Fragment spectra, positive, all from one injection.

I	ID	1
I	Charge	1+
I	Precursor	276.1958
57.071/148 C4H9+
161.096/143 C11H13O+ loss of C6H13NO
163.112/37
177.128/95 C12H17O+ loss of C5H9NO
178.123/30
203.107/38
217.159/70 C15H21O+ loss of C2H5NO
220.133/65 C13H18NO2+ loss of C4H8
233.190/128 C16H25O+ loss of HNCO
234.185/999 C15H24NO+ loss of C2H2O
259.169/43 C17H23O2+ loss of NH3
276.196/351 C17H26NO2+ (precursor)
Call: Ion formula C17H26NO2+; adduct and structure open. Elutes at 13.9 min. Energy setting: 35.
Structure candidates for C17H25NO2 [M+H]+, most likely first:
CC(C)(C)c1cc(C2CC(=O)N2)cc(C(C)(C)C)c1O (in silico), p=0.10
3-(3,5-ditert-butyl-2-hydroxyphenyl)prop-2-enamide, CC(C)(C)c1cc(C=CC(N)=O)c(O)c(C(C)(C)C)c1, p=0.03
not listed, p=0.87

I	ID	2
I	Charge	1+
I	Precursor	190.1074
63.049/26
70.066/27
72.039/27
98.061/411 C5H8NO+ loss of C3H8O3
116.071/999 C5H10NO2+ loss of C3H6O2
130.933/37
148.944/72
149.023/94
184.927/59
190.107/343 C8H16NO4+ (precursor)
Call: Ion formula C8H16NO4+; adduct and structure open. Likely class: Carboxylic acids and derivatives. Elutes at 13.9 min. Energy setting: 35.

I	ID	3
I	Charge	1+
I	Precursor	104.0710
57.034/171 C3H5O+ loss of CH5NO
58.064/87 C3H8N+ loss of CH2O2
58.066/536 C3H8N+ loss of CH2O2
60.082/231 C3H10N+ loss of CO2
62.930/194
68.973/79
69.074/90
72.045/129 C3H6NO+ loss of CH4O
86.061/825 C4H8NO+ loss of H2O
104.071/999 C4H10NO2+ (precursor)
Call: C4H10NO2+; most likely C4H9NO2 as [M+H]+. No structure assigned. Likely class: Carboxylic acids and derivatives. Elutes at 14.0 min. Energy setting: 35.
Structure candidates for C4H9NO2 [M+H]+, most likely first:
3-aminoisobutanoic acid, CC(CN)C(=O)O, p=0.44
not listed, p=0.56

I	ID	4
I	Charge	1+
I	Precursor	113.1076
56.050/47 C3H6N+ loss of C3H7N
58.066/126 C3H8N+ loss of C3H5N
70.066/999 C4H8N+ loss of C2H5N
72.082/75 C4H10N+ loss of C2H3N
79.055/43
81.058/24
96.081/746 C6H10N+ loss of NH3
113.108/599 C6H13N2+ (precursor)
Call: C6H13N2+; most likely C6H12N2 as [M+H]+. No structure assigned. Elutes at 14.0 min. Energy setting: 35.

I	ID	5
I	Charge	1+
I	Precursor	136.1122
67.055/7 C5H7+ loss of C4H7N
121.089/19 C8H11N+•
136.112/999 C9H14N+ (precursor)
Call: Ion formula C9H14N+; adduct and structure open. Elutes at 14.0 min. Energy setting: 35.

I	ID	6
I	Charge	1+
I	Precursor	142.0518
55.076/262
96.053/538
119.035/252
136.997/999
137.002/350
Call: No annotation. Elutes at 14.0 min. Energy setting: 35.

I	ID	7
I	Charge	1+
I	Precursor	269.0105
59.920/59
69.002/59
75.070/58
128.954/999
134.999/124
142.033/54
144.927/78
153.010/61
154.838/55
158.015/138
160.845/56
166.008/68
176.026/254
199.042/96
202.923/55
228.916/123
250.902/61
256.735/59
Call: Unknown. Elutes at 14.1 min. Energy setting: 35.

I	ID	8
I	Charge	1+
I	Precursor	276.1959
57.071/122 C4H9+
161.096/130 C11H13O+ loss of C6H13NO
163.112/36
177.128/106 C12H17O+ loss of C5H9NO
178.123/27
203.107/42 C13H15O2+ loss of C4H11N
217.159/61 C15H21O+ loss of C2H5NO
220.133/54 C13H18NO2+ loss of C4H8
233.190/144 C16H25O+ loss of HNCO
234.185/999 C15H24NO+ loss of C2H2O
259.169/54 C17H23O2+ loss of NH3
276.196/364 C17H26NO2+ (precursor)
Call: Ion formula C17H26NO2+; adduct and structure open. Elutes at 14.1 min. Energy setting: 35.
Structure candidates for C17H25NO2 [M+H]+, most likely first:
CC(C)(C)c1cc(C2CC(=O)N2)cc(C(C)(C)C)c1O (in silico), p=0.10
3-(3,5-ditert-butyl-2-hydroxyphenyl)prop-2-enamide, CC(C)(C)c1cc(C=CC(N)=O)c(O)c(C(C)(C)C)c1, p=0.03
not listed, p=0.87

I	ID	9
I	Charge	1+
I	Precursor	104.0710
57.034/204 C3H5O+ loss of CH5NO
58.066/567 C3H8N+ loss of CH2O2
60.082/154 C3H10N+ loss of CO2
62.930/269
72.045/159 C3H6NO+ loss of CH4O
75.029/86
86.061/706 C4H8NO+ loss of H2O
91.060/72
104.071/999 C4H10NO2+ (precursor)
Call: C4H10NO2+; most likely C4H9NO2 as [M+H]+. No structure assigned. Likely class: Carboxylic acids and derivatives. Elutes at 14.1 min. Energy setting: 35.
Structure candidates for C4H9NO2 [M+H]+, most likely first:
3-aminoisobutanoic acid, CC(CN)C(=O)O, p=0.46
not listed, p=0.54

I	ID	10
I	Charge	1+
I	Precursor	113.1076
56.050/39
58.066/137 C3H8N+ loss of C3H5N
70.066/999 C4H8N+ loss of C2H5N
72.082/91 C4H10N+ loss of C2H3N
79.055/45
81.058/22
96.081/759 C6H10N+ loss of NH3
113.108/623 C6H13N2+ (precursor)
Call: C6H13N2+; most likely C6H12N2 as [M+H]+. No structure assigned. Elutes at 14.2 min. Energy setting: 35.

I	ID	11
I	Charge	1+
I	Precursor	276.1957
57.071/138 C4H9+
161.096/139 C11H13O+ loss of C6H13NO
163.112/37
177.128/106 C12H17O+ loss of C5H9NO
178.123/35
203.107/44 C13H15O2+ loss of C4H11N
217.159/67 C15H21O+ loss of C2H5NO
217.841/30
220.134/69 C13H18NO2+ loss of C4H8
231.174/21
233.190/141 C16H25O+ loss of HNCO
234.185/999 C15H24NO+ loss of C2H2O
259.169/52 C17H23O2+ loss of NH3
276.196/389 C17H26NO2+ (precursor)
Call: Ion formula C17H26NO2+; adduct and structure open. Elutes at 14.3 min. Energy setting: 35.
Structure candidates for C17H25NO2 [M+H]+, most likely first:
CC(C)(C)c1cc(C2CC(=O)N2)cc(C(C)(C)C)c1O (in silico), p=0.10
3-(3,5-ditert-butyl-2-hydroxyphenyl)prop-2-enamide, CC(C)(C)c1cc(C=CC(N)=O)c(O)c(C(C)(C)C)c1, p=0.03
not listed, p=0.87

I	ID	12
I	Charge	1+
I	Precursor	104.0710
58.066/590 C3H8N+ loss of CH2O2
60.082/135 C3H10N+ loss of CO2
62.930/245
72.045/136 C3H6NO+ loss of CH4O
86.061/602 C4H8NO+ loss of H2O
86.955/78
104.071/999 C4H10NO2+ (precursor)
Call: C4H10NO2+; most likely C4H9NO2 as [M+H]+. No structure assigned. Elutes at 14.3 min. Energy setting: 35.
Structure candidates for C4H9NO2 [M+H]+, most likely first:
3-aminoisobutanoic acid, CC(CN)C(=O)O, p=0.46
not listed, p=0.54

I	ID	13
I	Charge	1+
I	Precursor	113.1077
56.050/45 C3H6N+ loss of C3H7N
58.066/129 C3H8N+ loss of C3H5N
70.066/999 C4H8N+ loss of C2H5N
72.081/93 C4H10N+ loss of C2H3N
79.055/33
96.081/736 C6H10N+ loss of NH3
113.108/611 C6H13N2+ (precursor)
Call: C6H13N2+; most likely C6H12N2 as [M+H]+. No structure assigned. Elutes at 14.3 min. Energy setting: 35.

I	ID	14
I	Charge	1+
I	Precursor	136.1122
67.055/6 C5H7+ loss of C4H7N
121.089/19 C8H11N+•
136.112/999 C9H14N+ (precursor)
Call: Ion formula C9H14N+; adduct and structure open. Elutes at 14.4 min. Energy setting: 35.

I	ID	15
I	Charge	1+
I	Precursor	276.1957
57.071/147 C4H9+
161.096/119 C11H13O+ loss of C6H13NO
163.112/34
177.128/101 C12H17O+ loss of C5H9NO
178.123/33
203.107/46 C13H15O2+ loss of C4H11N
217.159/70 C15H21O+ loss of C2H5NO
220.133/56 C13H18NO2+ loss of C4H8
233.190/128 C16H25O+ loss of HNCO
234.185/999 C15H24NO+ loss of C2H2O
259.169/47 C17H23O2+ loss of NH3
276.196/358 C17H26NO2+ (precursor)
Call: Ion formula C17H26NO2+; adduct and structure open. Elutes at 14.5 min. Energy setting: 35.
Structure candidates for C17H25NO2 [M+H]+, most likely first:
CC(C)(C)c1cc(C2CC(=O)N2)cc(C(C)(C)C)c1O (in silico), p=0.10
3-(3,5-ditert-butyl-2-hydroxyphenyl)prop-2-enamide, CC(C)(C)c1cc(C=CC(N)=O)c(O)c(C(C)(C)C)c1, p=0.03
not listed, p=0.87

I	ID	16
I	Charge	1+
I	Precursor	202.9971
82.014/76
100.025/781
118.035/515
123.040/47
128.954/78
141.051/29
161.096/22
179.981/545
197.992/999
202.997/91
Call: No confident match or formula. Elutes at 14.5 min. Energy setting: 35.

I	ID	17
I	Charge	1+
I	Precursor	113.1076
56.050/48 C3H6N+ loss of C3H7N
58.066/147 C3H8N+ loss of C3H5N
70.066/999 C4H8N+ loss of C2H5N
72.082/81 C4H10N+ loss of C2H3N
79.055/31
81.058/28
96.081/685 C6H10N+ loss of NH3
113.108/559 C6H13N2+ (precursor)
Call: C6H13N2+; most likely C6H12N2 as [M+H]+. No structure assigned. Elutes at 14.5 min. Energy setting: 35.

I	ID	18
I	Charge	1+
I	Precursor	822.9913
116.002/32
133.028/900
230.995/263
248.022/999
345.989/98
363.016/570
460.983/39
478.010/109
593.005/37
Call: Unassigned. Elutes at 14.6 min. Energy setting: 35.

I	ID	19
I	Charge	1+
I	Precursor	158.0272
53.039/40 C4H5+ loss of C2H3NO2S
72.082/39
77.039/48 C6H5+ phenyl
81.034/22 C5H5O+ loss of CH3NOS
95.050/999 C6H7O+ loss of HNOS
105.045/340
141.001/610 C6H5O2S+ loss of NH3
Call: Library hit: Benzenesulfonamide; C6H7NO2S; [M+H]+; N=S(=O)(O)c1ccccc1. Elutes at 14.7 min. Energy setting: 35.

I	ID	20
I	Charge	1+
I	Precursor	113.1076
56.050/35
58.066/130 C3H8N+ loss of C3H5N
70.066/999 C4H8N+ loss of C2H5N
72.082/90 C4H10N+ loss of C2H3N
79.055/42
94.066/21
96.081/766 C6H10N+ loss of NH3
113.108/597 C6H13N2+ (precursor)
Call: C6H13N2+; most likely C6H12N2 as [M+H]+. No structure assigned. Elutes at 14.7 min. Energy setting: 35.

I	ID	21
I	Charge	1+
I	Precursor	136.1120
67.055/6 C5H7+ loss of C4H7N
121.089/20 C8H11N+•
136.112/999 C9H14N+ (precursor)
Call: Ion formula C9H14N+; adduct and structure open. Elutes at 14.7 min. Energy setting: 35.

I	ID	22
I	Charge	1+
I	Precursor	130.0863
51.959/386
56.050/404 C3H6N+ loss of C3H6O2
65.010/360
69.080/401
74.097/767 C4H12N+ loss of C2O2
84.045/999 C4H6NO+ loss of C2H6O
87.932/388
93.120/333
96.948/352
112.076/360 C6H10NO+ loss of H2O
130.086/474 C6H12NO2+ (precursor)
Call: Ion formula C6H12NO2+; adduct and structure open. Elutes at 14.8 min. Energy setting: 35.
Structure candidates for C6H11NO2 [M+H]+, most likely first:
2-(2-hydroxyethyl)pyrrolidin-3-one, O=C1CCNC1CCO, p=0.10
CCOC(=O)C1(N)CC1, p=0.04
not listed, p=0.86

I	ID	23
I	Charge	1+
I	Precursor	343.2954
57.071/27
63.886/30
63.894/31
95.086/32
204.140/35
240.232/999 C15H30NO+ loss of C4H9NO2
247.041/36
Call: Ion formula C19H39N2O3+; adduct and structure open. Likely class: Carboxylic acids and derivatives. Elutes at 14.8 min. Energy setting: 35.

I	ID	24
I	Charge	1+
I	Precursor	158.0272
53.039/46 C4H5+ loss of C2H3NO2S
72.082/56
77.039/49 C6H5+ phenyl
95.050/999 C6H7O+ loss of HNOS
98.097/23
105.045/340
141.001/621 C6H5O2S+ loss of NH3
Call: Putatively Benzenesulfonamide (C6H7NO2S, [M+H]+): OS(=N)(=O)c1ccccc1 No standard was run, so an isomer is possible. Elutes at 14.9 min. Energy setting: 35.

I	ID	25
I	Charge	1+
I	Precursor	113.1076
56.050/49 C3H6N+ loss of C3H7N
58.066/131 C3H8N+ loss of C3H5N
70.066/999 C4H8N+ loss of C2H5N
72.082/63 C4H10N+ loss of C2H3N
79.055/35
81.058/24
96.081/685 C6H10N+ loss of NH3
113.108/602 C6H13N2+ (precursor)
Call: C6H13N2+; most likely C6H12N2 as [M+H]+. No structure assigned. Elutes at 14.9 min. Energy setting: 35.

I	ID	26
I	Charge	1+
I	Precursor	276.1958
57.071/138 C4H9+
161.096/106 C11H13O+ loss of C6H13NO
163.112/34
177.128/103 C12H17O+ loss of C5H9NO
178.123/26
203.107/33
217.159/64 C15H21O+ loss of C2H5NO
220.133/55 C13H18NO2+ loss of C4H8
233.190/154 C16H25O+ loss of HNCO
234.185/999 C15H24NO+ loss of C2H2O
259.170/43 C17H23O2+ loss of NH3
276.196/371 C17H26NO2+ (precursor)
Call: Ion formula C17H26NO2+; adduct and structure open. Elutes at 14.9 min. Energy setting: 35.
Structure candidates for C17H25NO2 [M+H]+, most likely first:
CC(C)(C)c1cc(C2CC(=O)N2)cc(C(C)(C)C)c1O (in silico), p=0.10
3-(3,5-ditert-butyl-2-hydroxyphenyl)prop-2-enamide, CC(C)(C)c1cc(C=CC(N)=O)c(O)c(C(C)(C)C)c1, p=0.03
not listed, p=0.87

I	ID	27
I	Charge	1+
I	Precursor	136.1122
67.055/5 C5H7+ loss of C4H7N
121.089/15 C8H11N+•
136.112/999 C9H14N+ (precursor)
Call: Ion formula C9H14N+; adduct and structure open. Elutes at 15.0 min. Energy setting: 35.

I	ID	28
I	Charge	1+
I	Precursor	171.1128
55.055/17
72.045/164 C3H6NO+ loss of C5H9NO
83.086/51 C6H11+ loss of C2H4N2O2
89.072/254 C3H9N2O+ loss of C5H6O
125.108/569 C7H13N2+ loss of CH2O2
154.086/19
171.113/999 C8H15N2O2+ (precursor)
Call: C8H15N2O2+; most likely C8H14N2O2 as [M+H]+. No structure assigned. Likely class: Carboxylic acids and derivatives. Elutes at 15.0 min. Energy setting: 35.

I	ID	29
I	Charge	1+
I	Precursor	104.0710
50.071/109
57.034/243 C3H5O+ loss of CH5NO
58.066/823 C3H8N+ loss of CH2O2
60.082/135 C3H10N+ loss of CO2
62.930/268
72.045/240 C3H6NO+ loss of CH4O
86.061/542 C4H8NO+ loss of H2O
104.071/999 C4H10NO2+ (precursor)
Call: C4H10NO2+; most likely C4H9NO2 as [M+H]+. No structure assigned. Likely class: Carboxylic acids and derivatives. Elutes at 15.0 min. Energy setting: 35.
Structure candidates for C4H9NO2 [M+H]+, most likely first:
3-aminoisobutanoic acid, CC(CN)C(=O)O, p=0.46
not listed, p=0.54

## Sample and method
Mass spectrometer: Q Exactive
Preparation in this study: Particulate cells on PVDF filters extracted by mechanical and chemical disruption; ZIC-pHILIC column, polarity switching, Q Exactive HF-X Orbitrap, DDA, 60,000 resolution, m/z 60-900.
Method: HILIC positive mode DDA
Dose: 90 nM
Latitude and longitude as deposited: 48.15 N, 123.01 W
Time: 6 hours
Material: marine particulate matter on filter
Setting: Puget Sound seawater, 8 m depth, summer
Treatment: 13C7,15N-labelled homarine
Data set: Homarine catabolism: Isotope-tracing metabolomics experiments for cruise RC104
